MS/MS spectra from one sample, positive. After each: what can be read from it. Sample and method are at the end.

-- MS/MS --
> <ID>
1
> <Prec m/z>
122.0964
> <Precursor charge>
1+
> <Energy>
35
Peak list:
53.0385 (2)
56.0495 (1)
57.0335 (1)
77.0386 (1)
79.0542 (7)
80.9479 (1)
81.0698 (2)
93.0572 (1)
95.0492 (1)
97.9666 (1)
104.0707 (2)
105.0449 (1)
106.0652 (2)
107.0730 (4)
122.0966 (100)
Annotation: C8H12N+; most likely C8H11N as [M+H]+. No structure assigned. Likely class: Pyridines and derivatives. Confidence 0.97. Elutes at 445 s.
Possible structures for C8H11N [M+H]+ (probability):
  2,4,6-Trimethylpyridine, Cc1cc(C)nc(C)c1: 0.41
  2,3,6-trimethylpyridine, Cc1ccc(C)c(C)n1: 0.06
  something else: 0.53
Peak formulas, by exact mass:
  53.0385 C4H5+ loss of C4H7N
  56.0495 C3H6N+ loss of C5H6
  77.0386 C6H5+ loss of C2H7N
  79.0542 C6H7+ loss of C2H5N
  81.0698 C6H9+ loss of C2H3N
  93.0572 C6H7N+•
  106.0652 C7H8N+ loss of CH4
  107.0730 C7H9N+•
  122.0966 C8H12N+ precursor

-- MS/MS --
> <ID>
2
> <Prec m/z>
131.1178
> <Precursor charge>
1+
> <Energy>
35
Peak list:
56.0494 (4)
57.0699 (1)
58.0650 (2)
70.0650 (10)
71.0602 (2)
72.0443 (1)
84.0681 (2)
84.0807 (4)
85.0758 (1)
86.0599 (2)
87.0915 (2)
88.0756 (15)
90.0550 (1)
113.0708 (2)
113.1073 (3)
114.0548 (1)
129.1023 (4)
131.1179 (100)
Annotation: [M+H]+ of C6H14N2O. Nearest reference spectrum 1-Piperazineethanol, OCCN1CCNCC1; the fit is partial, so an isomer is as likely. Elutes at 445 s.
Peak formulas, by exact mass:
  56.0494 C3H6N+ loss of C3H9NO
  58.0650 C3H8N+ loss of C3H7NO
  70.0650 C4H8N+ loss of C2H7NO
  84.0807 C5H10N+ loss of CH5NO
  88.0756 C4H10NO+ loss of C2H5N
  113.1073 C6H13N2+ loss of H2O
  131.1179 C6H15N2O+ precursor

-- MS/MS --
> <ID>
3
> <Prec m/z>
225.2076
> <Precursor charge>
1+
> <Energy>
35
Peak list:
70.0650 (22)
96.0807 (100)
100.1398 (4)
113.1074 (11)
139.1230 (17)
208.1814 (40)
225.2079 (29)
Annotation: C12H25N4+; most likely C12H24N4 as [M+H]+. No structure assigned. Confidence 0.93. Elutes at 445 s.
Possible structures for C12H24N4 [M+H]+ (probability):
  CC1CC2NC(C)NC3NC(C)CC(N1)C23: 0.14
  5,12-dimethyl-1,4,8,11-tetrazacyclotetradeca-4,11-diene, CC1=NCCNCCC(C)=NCCNCC1: 0.10
  CC1CC2NC(C)CC3NC(C)CC(N1)N32: 0.04
  something else: 0.72
Peak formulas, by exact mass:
  70.0650 C4H8N+ loss of C8H17N3
  96.0807 C6H10N+ loss of C6H15N3
  113.1074 C6H13N2+ loss of C6H12N2
  139.1230 C8H15N2+ loss of C4H10N2
  208.1814 C12H22N3+ loss of NH3
  225.2079 C12H25N4+ precursor

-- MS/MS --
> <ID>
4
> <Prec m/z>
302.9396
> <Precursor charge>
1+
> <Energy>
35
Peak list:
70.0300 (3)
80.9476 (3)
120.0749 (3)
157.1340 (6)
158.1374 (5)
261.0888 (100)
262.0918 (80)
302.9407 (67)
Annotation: Unassigned. Elutes at 446 s.

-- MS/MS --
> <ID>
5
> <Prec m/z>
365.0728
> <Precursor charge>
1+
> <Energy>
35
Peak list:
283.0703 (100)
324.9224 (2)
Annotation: Unknown. Elutes at 446 s.

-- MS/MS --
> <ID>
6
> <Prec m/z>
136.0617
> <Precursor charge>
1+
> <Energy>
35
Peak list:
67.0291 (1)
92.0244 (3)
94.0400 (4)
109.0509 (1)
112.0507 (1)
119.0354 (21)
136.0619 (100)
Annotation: Adenine, C5H5N5, [M+H]+, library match (level 2). SMILES Nc1ncnc2[nH]cnc12. Class: Imidazopyrimidines. Elutes at 447 s.
Peak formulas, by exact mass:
  67.0291 C3H3N2+ loss of C2H3N3
  92.0244 C4H2N3+ loss of CH4N2
  94.0400 C4H4N3+ loss of CH2N2
  109.0509 C4H5N4+ loss of HCN
  119.0354 C5H3N4+ loss of NH3
  136.0619 C5H6N5+ precursor

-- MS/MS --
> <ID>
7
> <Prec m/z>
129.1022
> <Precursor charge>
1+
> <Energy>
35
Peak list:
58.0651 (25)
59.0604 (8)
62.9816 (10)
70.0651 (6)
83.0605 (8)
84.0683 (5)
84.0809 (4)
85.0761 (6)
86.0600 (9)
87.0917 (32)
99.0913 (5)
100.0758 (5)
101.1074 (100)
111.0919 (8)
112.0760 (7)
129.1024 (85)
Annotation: C6H13N2O+; most likely C6H12N2O as [M+H]+. No structure assigned. Confidence 0.98. Elutes at 447 s.
Possible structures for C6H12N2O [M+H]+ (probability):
  4-methylpiperazine-1-carbaldehyde, CN1CCN(C=O)CC1: 0.35
  1-Acetylpiperazine, CC(=O)N1CCNCC1: 0.04
  something else: 0.61
Peak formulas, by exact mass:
  58.0651 C3H8N+ loss of C3H5NO
  59.0604 C2H7N2+ loss of C4H6O
  70.0651 C4H8N+ loss of C2H5NO
  83.0605 C4H7N2+ loss of C2H6O
  85.0761 C4H9N2+ loss of C2H4O
  86.0600 C4H8NO+ loss of C2H5N
  87.0917 C4H11N2+ loss of C2H2O
  99.0913 C5H11N2+ loss of CH2O
  100.0758 C5H10NO+ loss of CH3N
  101.1074 C5H13N2+ loss of CO
  111.0919 C6H11N2+ loss of H2O
  112.0760 C6H10NO+ loss of NH3
  129.1024 C6H13N2O+ precursor

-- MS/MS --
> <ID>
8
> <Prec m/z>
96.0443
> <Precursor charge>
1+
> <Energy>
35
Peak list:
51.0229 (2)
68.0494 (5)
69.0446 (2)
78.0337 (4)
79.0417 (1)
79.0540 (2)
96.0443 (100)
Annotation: The ion is C5H6NO+. Possibly formed in the source. Confidence 1.00. Elutes at 447 s.
Peak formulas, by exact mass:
  51.0229 C4H3+ loss of CH3NO
  68.0494 C4H6N+ loss of CO
  78.0337 C5H4N+ loss of H2O
  79.0417 C5H5N+•
  96.0443 C5H6NO+ precursor

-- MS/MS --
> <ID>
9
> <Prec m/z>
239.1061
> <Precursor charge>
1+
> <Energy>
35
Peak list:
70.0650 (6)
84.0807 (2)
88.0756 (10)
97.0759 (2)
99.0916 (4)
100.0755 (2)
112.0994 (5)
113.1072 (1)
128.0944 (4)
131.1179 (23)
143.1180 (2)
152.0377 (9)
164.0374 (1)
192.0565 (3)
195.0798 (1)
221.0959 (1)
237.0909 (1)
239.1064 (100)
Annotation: [M+H]+, C8H18N2O4S, O=S(=O)(O)CCN1CCN(CCO)CC1, 4-(2-Hydroxyethyl)-1-piperazineethanesulfonic acid [level 2]. Compound class: Organoheterocyclic compounds / Diazinanes. Elutes at 448 s.
Peak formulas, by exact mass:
  70.0650 C4H8N+ loss of C4H11NO4S
  84.0807 C5H10N+ loss of C3H9NO4S
  88.0756 C4H10NO+ loss of C4H9NO3S
  97.0759 C5H9N2+ loss of C3H10O4S
  99.0916 C5H11N2+ loss of C3H8O4S
  100.0755 C5H10NO+ loss of C3H9NO3S
  131.1179 C6H15N2O+ (piece *N1CCN(CCO)CC1)
  143.1180 C7H15N2O+ (piece *CN1CCN(CCO)CC1)
  152.0377 C4H10NO3S+ loss of C4H9NO
  164.0374 C5H10NO3S+ loss of C3H9NO
  195.0798 C6H15N2O3S+ loss of C2H4O
  221.0959 C8H17N2O3S+ loss of H2O
  239.1064 C8H19N2O4S+ precursor

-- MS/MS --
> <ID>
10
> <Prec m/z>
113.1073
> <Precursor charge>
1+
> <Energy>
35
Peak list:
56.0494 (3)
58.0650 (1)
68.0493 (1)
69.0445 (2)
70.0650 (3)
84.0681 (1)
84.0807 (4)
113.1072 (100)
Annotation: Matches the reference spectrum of 1,4-Diazabicyclo[2.2.2]octane. Formula C6H12N2, ion [M+H]+, structure C1CN2CCN1CC2. Regioisomers cannot be ruled out by MS2. Elutes at 448 s.
Peak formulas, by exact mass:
  56.0494 C3H6N+ loss of C3H7N
  58.0650 C3H8N+ loss of C3H5N
  70.0650 C4H8N+ loss of C2H5N
  84.0807 C5H10N+ loss of CH3N
  113.1072 C6H13N2+ precursor

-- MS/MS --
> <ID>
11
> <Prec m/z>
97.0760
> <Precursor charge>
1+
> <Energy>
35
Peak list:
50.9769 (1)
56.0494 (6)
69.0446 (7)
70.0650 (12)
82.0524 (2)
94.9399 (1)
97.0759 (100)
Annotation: The ion is C5H9N2+. Confidence 1.00. Elutes at 448 s.
Peak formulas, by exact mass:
  56.0494 C3H6N+ loss of C2H3N
  69.0446 C3H5N2+ loss of C2H4
  70.0650 C4H8N+ loss of HCN
  97.0759 C5H9N2+ precursor

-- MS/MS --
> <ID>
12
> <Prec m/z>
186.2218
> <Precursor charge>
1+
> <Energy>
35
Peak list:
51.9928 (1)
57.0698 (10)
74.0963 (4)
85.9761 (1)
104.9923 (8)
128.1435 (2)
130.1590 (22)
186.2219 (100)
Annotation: The ion is C12H28N+. Likely class: Organonitrogen compounds. Confidence 1.00. Elutes at 449 s.
Peak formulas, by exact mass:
  57.0698 C4H9+ loss of C8H19N
  74.0963 C4H12N+ loss of C8H16
  128.1435 C8H18N+ loss of C4H10
  130.1590 C8H20N+ loss of C4H8
  186.2219 C12H28N+ precursor

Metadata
Species: Homo sapiens
Instrument: Thermo Orbitrap Fusion Lumos Tribrid
Material: pre-infusion CD19 CAR-T cells
Method: HILIC positive mode
Clinical group: leukemia
Run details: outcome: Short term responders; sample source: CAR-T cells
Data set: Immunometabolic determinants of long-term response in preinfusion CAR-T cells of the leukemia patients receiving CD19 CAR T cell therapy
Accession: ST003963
